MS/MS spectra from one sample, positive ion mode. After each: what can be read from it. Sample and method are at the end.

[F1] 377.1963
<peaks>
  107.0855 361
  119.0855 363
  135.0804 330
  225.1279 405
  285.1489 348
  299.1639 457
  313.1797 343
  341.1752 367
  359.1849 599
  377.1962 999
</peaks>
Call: Composition C21H29O6+; not identified further. (p = 1.00). Retention 7.5 min.
Fragment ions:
- m/z 107.0855 C8H11+
- m/z 119.0855 C9H11+
- m/z 135.0804 C9H11O+
- m/z 225.1279 C16H17O+ loss of C5H12O5
- m/z 285.1489 C18H21O3+ loss of C3H8O3
- m/z 299.1639 C19H23O3+ loss of C2H6O3
- m/z 313.1797 C20H25O3+ loss of CH2O2 + H2O
- m/z 341.1752 C21H25O4+ loss of 2 H2O
- m/z 359.1849 C21H27O5+ loss of H2O
- m/z 377.1962 C21H29O6+ (precursor)

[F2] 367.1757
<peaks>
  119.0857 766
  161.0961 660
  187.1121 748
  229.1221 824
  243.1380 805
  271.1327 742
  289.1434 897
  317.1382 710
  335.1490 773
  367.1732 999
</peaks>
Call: Composition C19H27O7+; not identified further. (p = 1.00). Retention 7.5 min.
Fragment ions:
- m/z 119.0857 C9H11+
- m/z 161.0961 C11H13O+
- m/z 187.1121 C13H15O+ loss of C6H12O6
- m/z 229.1221 C15H17O2+ loss of C4H10O5
- m/z 243.1380 C16H19O2+ loss of C3H8O5
- m/z 271.1327 C17H19O3+ loss of C2H8O4
- m/z 289.1434 C17H21O4+ loss of C2H6O3
- m/z 317.1382 C18H21O5+ loss of CH6O2
- m/z 335.1490 C18H23O6+ loss of CH4O
- m/z 367.1732 C19H27O7+ (precursor)

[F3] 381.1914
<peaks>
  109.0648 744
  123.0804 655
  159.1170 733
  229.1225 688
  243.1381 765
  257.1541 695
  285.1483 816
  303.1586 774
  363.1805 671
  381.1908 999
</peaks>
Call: Likely formula C20H28O7 ([M+H]+, ion C20H29O7+). (p = 0.94). Retention 7.5 min.
Fragment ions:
- m/z 109.0648 C7H9O+
- m/z 123.0804 C8H11O+
- m/z 159.1170 C12H15+
- m/z 229.1225 C15H17O2+ loss of C5H12O5
- m/z 243.1381 C16H19O2+ loss of C4H10O5
- m/z 257.1541 C17H21O2+ loss of C3H8O5
- m/z 285.1483 C18H21O3+ loss of C2H8O4
- m/z 303.1586 C18H23O4+ loss of C2H6O3
- m/z 363.1805 C20H27O6+ loss of H2O
- m/z 381.1908 C20H29O7+ (precursor)

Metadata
Source given for the study: environmental samples
Acquired on: Q Exactive
Material: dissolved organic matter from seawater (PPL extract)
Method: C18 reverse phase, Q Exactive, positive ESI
Extract: solid phase extraction (PPL), methanol
Data set: Lab ETNP 2017 and 2018
Accession: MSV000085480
